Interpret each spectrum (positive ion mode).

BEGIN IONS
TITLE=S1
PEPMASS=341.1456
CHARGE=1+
70.0653 24 C4H8N+
84.0445 12 C4H6NO+
87.0555 4 C3H7N2O+
110.0721 5 C5H8N3+
116.0707 100 C5H10NO2+
120.0811 11 C8H10N+
121.0852 11 C5H13O3+
163.0956 5
181.0609 15 C8H9N2O3+
196.0605 19 C9H10NO4+
200.0393 5
207.1128 14 C11H15N2O2+
208.1167 37
209.0562 18 C9H9N2O4+
217.0650 5
226.0841 7
236.1107 9
324.1167 10
END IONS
Ion formula C14H21N4O6+; adduct and structure open. (p = 1.00). Retention 3.7 min. Energy setting: 32.

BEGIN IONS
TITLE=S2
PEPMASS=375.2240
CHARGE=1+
70.0651 6 C4H8N+
84.0445 8 C4H6NO+
84.0809 36 C5H10N+
86.0964 7 C5H12N+
110.0717 7 C5H8N3+
129.1025 100 C6H13N2O+
130.0655 9 C9H8N+
147.1129 6 C6H15N2O2+
198.1239 22 C9H16N3O2+
209.0927 5
226.1192 32 C10H16N3O3+
227.1040 4
244.1299 33 C10H18N3O4+
260.1981 8
262.1397 7 C10H20N3O5+
282.1432 5
357.2140 17 C16H29N4O5+ loss of H2O
375.2233 44 C16H31N4O6+ (precursor)
END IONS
Likely formula C16H30N4O6 ([M+H]+, ion C16H31N4O6+). (p = 0.96). Retention 3.6 min. Energy setting: 32.

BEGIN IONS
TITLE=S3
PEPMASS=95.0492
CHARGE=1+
51.0235 1 C4H3+ loss of C2H4O
53.0390 21 C4H5+ loss of C2H2O
55.0183 1 C3H3O+ loss of C3H4
67.0546 3 C5H7+ loss of CO
77.0385 4 C6H5+ loss of H2O
81.0337 2 C5H5O+ loss of CH2
95.0493 100 C6H7O+ (precursor)
END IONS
Ion formula C6H7O+; adduct and structure open. (p = 1.00). Retention 3.4 min. Energy setting: 32.

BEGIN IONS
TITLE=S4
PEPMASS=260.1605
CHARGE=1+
83.0604 24 C4H7N2+
84.0445 25 C4H6NO+
86.0965 30 C5H12N+
101.0712 8 C4H9N2O+
132.1022 35 C6H14NO2+
196.1449 10 C10H18N3O+ loss of CH2O2 + H2O
197.1287 43 C10H17N2O2+ loss of CH5NO2
225.1248 5
242.1499 100 C11H20N3O3+ loss of H2O
243.1337 51 C11H19N2O4+ loss of NH3
260.1587 6 C11H22N3O4+ (precursor)
END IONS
Likely formula C11H21N3O4 ([M+H]+, ion C11H22N3O4+). (p = 0.98). Retention 3.6 min. Energy setting: 32.
Structure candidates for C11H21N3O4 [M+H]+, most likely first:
- Gln-Ile, CCC(C)C(NC(=O)C(N)CCC(N)=O)C(=O)O 0.10
- Gln-Leu, CC(C)CC(NC(=O)C(N)CCC(N)=O)C(=O)O 0.06
- something else 0.84

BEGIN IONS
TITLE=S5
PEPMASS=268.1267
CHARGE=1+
84.0446 4 C4H6NO+
155.0428 76 C4H8N2NaO3+
268.1266 100 C10H19N3NaO4+ (precursor)
END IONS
Likely formula C10H19N3O4 ([M+Na]+, ion C10H19N3NaO4+). (p = 0.98). Retention 3.5 min. Energy setting: 32.

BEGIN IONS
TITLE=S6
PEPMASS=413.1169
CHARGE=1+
135.0166 9 C4H4N2NaO2+
155.0314 2 C5H8NaO4+
267.0587 35 C9H12N2NaO6+
301.0891 7
413.1167 100 C15H22N2NaO10+ (precursor)
END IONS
Likely formula C15H22N2O10 ([M+Na]+, ion C15H22N2NaO10+). (p = 0.99). Retention 3.5 min. Energy setting: 32.

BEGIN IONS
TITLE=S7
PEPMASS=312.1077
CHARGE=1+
123.0442 8 C7H7O2+
135.0679 20 C8H9NO+•
136.0758 6 C8H10NO+
146.0600 5
147.0444 5 C9H7O2+
165.0548 15 C9H9O3+
238.1083 5
266.1023 100 C13H16NO5+ loss of CH2O2
312.1062 14 C14H18NO7+ (precursor)
END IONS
C14H17NO7, [M+H]+: O=C(O)CCC(NC(Cc1ccc(O)cc1)C(=O)O)C(=O)O or an isomer (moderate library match). Retention 3.5 min. Energy setting: 32.

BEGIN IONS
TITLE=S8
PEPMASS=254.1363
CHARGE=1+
107.0108 6 C4H4NaO2+
195.0631 100 C8H12NaO4+ loss of C3H9N
254.1371 13 C11H21NNaO4+ (precursor)
END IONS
Ion formula C11H21NNaO4+; adduct and structure open. (p = 0.98). Retention 3.6 min. Energy setting: 32.

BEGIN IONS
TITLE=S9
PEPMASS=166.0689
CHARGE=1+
120.0809 100 C8H10N+ loss of CH2S
END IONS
Ion formula C9H12NS+; adduct and structure open. (p = 0.99). Retention 3.4 min. Energy setting: 32.

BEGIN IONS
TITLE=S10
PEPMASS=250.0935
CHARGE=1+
136.0620 100 C5H6N5+
250.0935 28 C10H12N5O3+ (precursor)
END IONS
Ion formula C10H12N5O3+; adduct and structure open. (p = 1.00). Retention 3.7 min. Energy setting: 32.
Structure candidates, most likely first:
- Adenosine, Nc1ncnc2c1ncn2C1OC(CO)C(O)C1O as [M+H-H2O]+ 0.30
- Nc1ncnc2c1ncn2C1OC(CO)=CC1O as [M+H]+ 0.07
- 5-(6-aminopurin-9-yl)-3-hydroxyoxolane-2-carbaldehyde, Nc1ncnc2c1ncn2C1CC(O)C(C=O)O1 as [M+H]+ 0.05
- something else 0.58

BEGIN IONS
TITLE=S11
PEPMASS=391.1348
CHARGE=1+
75.0441 6 C3H7O2+
113.0346 100 C4H5N2O2+
133.0493 4 C5H9O4+
149.0233 6 C8H5O3+
245.0769 5 C9H13N2O6+
END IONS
Likely formula C15H22N2O10 ([M+H]+, ion C15H23N2O10+). (p = 0.96). Retention 3.6 min. Energy setting: 32.

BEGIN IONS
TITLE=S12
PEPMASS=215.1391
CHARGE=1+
70.0653 6 C4H8N+ pyrrolinium (proline/pyrrolidine immonium)
72.0809 37 C4H10N+ valine immonium
116.0707 100 C5H10NO2+ loss of C5H9NO
215.1392 17 C10H19N2O3+ (precursor)
END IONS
Level 2: Valylproline | C10H18N2O3 | [M+H]+ | CC(C)C(N)C(=O)N1CCCC1C(=O)O Regioisomers cannot be ruled out by MS2. Retention 3.5 min. Energy setting: 32.

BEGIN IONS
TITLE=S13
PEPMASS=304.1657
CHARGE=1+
70.0653 6 C4H8N+
82.0650 4 C5H8N+
84.0809 77 C5H10N+
98.0959 27 C6H12N+
113.1069 4 C6H13N2+
118.0644 7 C8H8N+
128.0711 20 C6H10NO2+
130.0862 40 C6H12NO2+
142.0861 28 C7H12NO2+
148.1125 4 C10H14N+
157.0753 4 C10H9N2+
158.0595 6 C10H8NO+
159.1148 22
169.0972 8 C8H13N2O2+
175.0863 10 C10H11N2O+
241.1328 34 C15H17N2O+ loss of CH5NO2
286.1550 45 C16H20N3O2+ loss of H2O
304.1657 100 C16H22N3O3+ (precursor)
END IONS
Likely formula C16H21N3O3 ([M+H]+, ion C16H22N3O3+). (p = 1.00). Retention 3.7 min. Energy setting: 32.
Structure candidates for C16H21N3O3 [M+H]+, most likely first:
- NC(CCCCNCC(=O)c1c[nH]c2ccccc12)C(=O)O (in silico) 0.16
- something else 0.84

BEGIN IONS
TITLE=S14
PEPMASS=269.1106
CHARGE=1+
140.0681 43 C5H11NNaO2+
152.0321 62 C5H7NNaO3+
170.0432 10 C5H9NNaO4+ loss of C5H9NO
224.0904 6 C9H15NNaO4+ loss of CH3NO
233.0898 5
251.0997 24 C10H16N2NaO4+ loss of H2O
252.0839 3 C10H15NNaO5+ loss of NH3
269.1106 100 C10H18N2NaO5+ (precursor)
END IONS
Likely formula C10H18N2O5 ([M+Na]+, ion C10H18N2NaO5+). (p = 0.98). Retention 3.4 min. Energy setting: 32.
Structure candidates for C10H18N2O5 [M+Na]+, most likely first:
- gamma-glutamylvaline, CC(C)C(NC(=O)CCC(N)C(=O)O)C(=O)O 0.09
- CC(C)C(N)C(=O)OC(=O)CCC(N)C(=O)O 0.07
- something else 0.84

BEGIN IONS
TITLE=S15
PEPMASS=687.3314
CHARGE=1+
72.0808 13 C4H10N+
84.0808 45 C5H10N+
129.1023 81 C6H13N2O+
130.0501 13 C5H8NO3+
139.0865 18 C7H11N2O+
147.0765 26 C5H11N2O3+
187.1079 21 C8H15N2O3+
222.1238 37 C11H16N3O2+
234.1087 34 C8H16N3O5+
240.1343 56 C11H18N3O3+
272.1234 26 C11H18N3O5+
327.1663 17
337.1506 35
355.1612 81
426.2351 40
454.2297 56
541.2603 21
687.3314 100 C28H47N8O12+ (precursor)
END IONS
Ion formula C28H47N8O12+; adduct and structure open. (p = 0.91). Retention 3.5 min. Energy setting: 32.

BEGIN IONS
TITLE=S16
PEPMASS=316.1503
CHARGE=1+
70.0653 11 C4H8N+
84.0445 5 C4H6NO+
116.0707 100 C5H10NO2+
130.0504 4 C5H8NO3+
187.1079 55 C8H15N2O3+
201.0871 31 C8H13N2O4+
END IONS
Likely formula C13H21N3O6 ([M+H]+, ion C13H22N3O6+). (p = 1.00). Retention 3.6 min. Energy setting: 32.
Structure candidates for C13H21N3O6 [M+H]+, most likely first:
- CC(NC(=O)CCC(N)C(=O)O)C(=O)N1CCCC1C(=O)O (in silico) 0.21
- Glu-Ala-Pro, CC(NC(=O)C(N)CCC(=O)O)C(=O)N1CCCC1C(=O)O 0.06
- something else 0.73

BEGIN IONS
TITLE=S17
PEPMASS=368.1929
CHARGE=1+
86.0961 4 C5H12N+
107.0601 6 C6H7N2+
134.0713 8 C7H8N3+
135.0549 5 C7H7N2O+
152.0818 100 C7H10N3O+
158.0926 4 C6H12N3O2+
180.0769 5 C8H10N3O2+
220.1443 9 C12H18N3O+
247.1557 8 C13H19N4O+
265.1664 20 C13H21N4O2+
293.1601 25 C14H21N4O3+ loss of C2H5NO2
350.1819 13 C16H24N5O4+ loss of H2O
368.1935 35 C16H26N5O5+ (precursor)
END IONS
Likely formula C16H25N5O5 ([M+H]+, ion C16H26N5O5+). (p = 0.97). Retention 3.5 min. Energy setting: 32.

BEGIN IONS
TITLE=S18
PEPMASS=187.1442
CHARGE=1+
56.0498 20 C3H6N+
58.0653 13 C3H8N+
69.0702 15 C5H9+
70.0654 10 C4H8N+
74.0601 34 C3H8NO+
84.0445 20 C4H6NO+
84.0810 12 C5H10N+
86.0965 82 C5H12N+
101.0710 94 C4H9N2O+ loss of C5H10O
116.0707 100 C5H10NO2+ loss of C4H9N
124.1126 20 C8H14N+ loss of CH5NO2
126.0919 13 C7H12NO+ loss of C2H7NO
130.0861 12 C6H12NO2+ loss of C3H7N
142.1229 81 C8H16NO+ loss of CH3NO
143.1180 25 C7H15N2O+ loss of C2H4O
147.1131 16 C6H15N2O2+ loss of C3H4
172.9926 16
187.1435 74 C9H19N2O2+ (precursor)
END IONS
Ion formula C9H19N2O2+; adduct and structure open. (p = 1.00). Retention 3.6 min. Energy setting: 32.

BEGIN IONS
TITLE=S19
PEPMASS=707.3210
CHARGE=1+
72.0809 44 C4H10N+
84.0445 51 C4H6NO+
102.0551 31 C4H8NO2+
129.0661 88 C5H9N2O2+
147.0764 23 C5H11N2O3+
171.0765 30 C7H11N2O3+
187.1082 19 C8H15N2O3+
195.0766 20 C9H11N2O3+
212.1031 27 C9H14N3O3+
240.0975 100 C10H14N3O4+
258.1083 46 C10H16N3O5+
270.1440 28 C10H18N6O3+•
341.1451 47
392.1566 62
410.1669 50
428.1762 31 C16H30NO12+
509.2350 34
527.2458 43
END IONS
Likely formula C27H46N8O14 ([M+H]+, ion C27H47N8O14+). Likely class: Polypeptides. (p = 0.94). Retention 3.7 min. Energy setting: 32.

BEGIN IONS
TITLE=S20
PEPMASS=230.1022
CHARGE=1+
72.0809 7 C4H10N+
130.0500 4 C5H8NO3+
184.0970 100 C9H14NO3+ loss of CH2O2
230.1022 59 C10H16NO5+ (precursor)
END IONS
Ion formula C10H16NO5+; adduct and structure open. (p = 1.00). Retention 3.4 min. Energy setting: 32.

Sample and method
Organism or sample type: Homo sapiens
Acquired on: Thermo Q Exactive HF-X Orbitrap
Material: seminal plasma
Clinical group: low semen quality
Birth outcome: Live birth
Run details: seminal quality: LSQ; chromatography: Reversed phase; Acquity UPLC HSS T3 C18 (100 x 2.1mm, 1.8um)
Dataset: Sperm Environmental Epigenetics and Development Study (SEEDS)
